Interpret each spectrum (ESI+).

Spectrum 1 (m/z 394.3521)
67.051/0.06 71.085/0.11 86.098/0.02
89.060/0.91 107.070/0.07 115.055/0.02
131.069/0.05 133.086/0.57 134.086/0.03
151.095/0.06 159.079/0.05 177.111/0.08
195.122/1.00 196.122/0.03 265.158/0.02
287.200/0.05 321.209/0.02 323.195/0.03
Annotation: Ion C21H48NO5+, likely [M+NH4]+ of C21H44O5; structure open. Likely class: Organooxygen compounds. Elutes at 1057 s.
Possible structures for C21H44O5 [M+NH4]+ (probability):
2-[2-[2-(2-tridecoxyethoxy)ethoxy]ethoxy]ethanol, CCCCCCCCCCCCCOCCOCCOCCOCCO: 0.30
2-[2-[2-[2-(11-methyldodecoxy)ethoxy]ethoxy]ethoxy]ethanol, CC(C)CCCCCCCCCCOCCOCCOCCOCCO: 0.05
something else: 0.65
Fragment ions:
71.085 = C5H11+
107.070 = C4H11O3+
131.069 = C6H11O3+
151.095 = C6H15O4+
195.122 = C8H19O5+

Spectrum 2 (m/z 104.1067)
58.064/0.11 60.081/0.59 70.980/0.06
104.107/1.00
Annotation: Composition C5H14NO+; not identified further. Likely class: Organonitrogen compounds. Elutes at 1054 s.
Fragment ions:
58.064 = C3H8N+ (loss of C2H6O)
60.081 = C3H10N+ (loss of C2H4O)
104.107 = C5H14NO+ precursor

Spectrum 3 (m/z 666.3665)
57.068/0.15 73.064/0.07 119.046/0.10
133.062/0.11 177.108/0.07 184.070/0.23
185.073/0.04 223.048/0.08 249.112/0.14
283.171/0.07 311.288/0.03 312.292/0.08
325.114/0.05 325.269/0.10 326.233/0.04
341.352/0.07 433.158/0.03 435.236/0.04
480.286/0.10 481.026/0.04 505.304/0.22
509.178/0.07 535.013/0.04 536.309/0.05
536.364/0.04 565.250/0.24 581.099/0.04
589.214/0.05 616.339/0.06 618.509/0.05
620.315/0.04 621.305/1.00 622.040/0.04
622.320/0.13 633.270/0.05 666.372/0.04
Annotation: Best formula C37H44FN9O2 as [M+H]+; not identified further. Elutes at 1052 s.
Fragment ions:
57.068 = C4H9+
73.064 = C4H9O+
509.178 = C27H22FN8O2+
565.250 = C31H30FN8O2+
616.339 = C37H42N7O2+ (loss of H3FN2)
621.305 = C35H38FN8O2+ (loss of C2H7N)
666.372 = C37H45FN9O2+ precursor

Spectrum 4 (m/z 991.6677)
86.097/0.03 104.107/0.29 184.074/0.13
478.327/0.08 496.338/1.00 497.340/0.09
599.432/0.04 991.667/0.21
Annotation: Composition C48H101N2O14P2+; not identified further. Likely class: Glycerophospholipids. Elutes at 1055 s.
Fragment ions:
104.107 = C5H14NO+
991.667 = C48H101N2O14P2+ precursor

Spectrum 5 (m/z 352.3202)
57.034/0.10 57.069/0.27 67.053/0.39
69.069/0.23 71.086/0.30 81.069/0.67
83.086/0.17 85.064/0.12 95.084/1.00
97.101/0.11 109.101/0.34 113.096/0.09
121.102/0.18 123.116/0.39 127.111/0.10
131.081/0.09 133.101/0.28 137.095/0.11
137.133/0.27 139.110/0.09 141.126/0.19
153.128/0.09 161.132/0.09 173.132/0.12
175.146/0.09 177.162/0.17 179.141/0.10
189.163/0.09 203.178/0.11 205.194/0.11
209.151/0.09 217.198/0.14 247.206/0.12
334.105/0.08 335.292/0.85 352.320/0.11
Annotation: Composition C22H42NO2+; not identified further. Likely class: Fatty Acyls. Elutes at 1052 s.
Fragment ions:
57.034 = C3H5O+
57.069 = C4H9+
67.053 = C5H7+
69.069 = C5H9+
71.086 = C5H11+
81.069 = C6H9+
83.086 = C6H11+
85.064 = C5H9O+
95.084 = C7H11+
97.101 = C7H13+
109.101 = C8H13+
113.096 = C7H13O+
121.102 = C9H13+
123.116 = C9H15+
127.111 = C8H15O+
133.101 = C10H13+
137.095 = C9H13O+
137.133 = C10H17+
139.110 = C9H15O+
141.126 = C9H17O+
153.128 = C10H17O+
161.132 = C12H17+
173.132 = C13H17+
175.146 = C13H19+
177.162 = C13H21+
179.141 = C12H19O+
189.163 = C14H21+
205.194 = C15H25+
335.292 = C22H39O2+ (loss of NH3)
352.320 = C22H42NO2+ precursor

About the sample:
Organism or sample type: Mus musculus
MS platform: 6545 Q-TOF LC/MS
Latitude and longitude as deposited: 40.00 N, 83.02 W
Material: bronchoalveolar lavage fluid
Extract: chloroform-methanol-water (1:3:1)
Health: ARDS model
Treatment: LPS ARDS plus IL10 engineered EVs
Data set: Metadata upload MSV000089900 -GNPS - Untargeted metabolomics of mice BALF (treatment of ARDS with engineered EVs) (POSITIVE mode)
